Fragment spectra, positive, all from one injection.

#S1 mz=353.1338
70.065 / 56 [C4H8N+]
84.044 / 42 [C4H6NO+]
84.081 / 115 [C5H10N+]
86.097 / 55 [C5H12N+]
129.102 / 45 [C6H13N2O+]
160.076 / 999 [C10H10NO+ loss of C6H11NO6]
177.102 / 50 [C10H13N2O+ loss of C6H8O6]
206.055 / 49
256.016 / 186
336.107 / 159 [C16H18NO7+ loss of NH3]
Annotation: Ion formula C16H21N2O7+; adduct and structure open. (p = 1.00). Retention 27 s.

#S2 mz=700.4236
70.065 / 343 [C4H8N+]
72.081 / 276 [C4H10N+]
86.096 / 724 [C5H12N+]
129.102 / 167 [C6H13N2O+]
157.134 / 237 [C8H17N2O+]
185.128 / 999 [C9H17N2O2+]
256.165 / 893 [C12H22N3O3+]
284.197 / 157 [C14H26N3O3+]
355.233 / 370
369.250 / 158
Annotation: Likely formula C32H57N7O10 ([M+H]+, ion C32H58N7O10+). (p = 0.93). Retention 183 s.

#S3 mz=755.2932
70.065 / 999 [C4H8N+]
72.081 / 512 [C4H10N+]
84.044 / 426 [C4H6NO+]
84.081 / 664 [C5H10N+]
86.096 / 840 [C5H12N+]
102.055 / 211 [C4H8NO2+]
110.071 / 365 [C5H8N3+]
120.081 / 277 [C8H10N+]
129.102 / 571 [C6H13N2O+]
136.076 / 186 [C8H10NO+]
Annotation: Formula only (level 4): C30H51N4O14PS, [M+H]+. Retention 239 s.

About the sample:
Source: Mus musculus
MS platform: Q Exactive
Material: jejunum
Method: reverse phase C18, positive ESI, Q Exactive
Extract: methanol-water (1:1)
Title: ABX 3D Mouse Plates 1-16
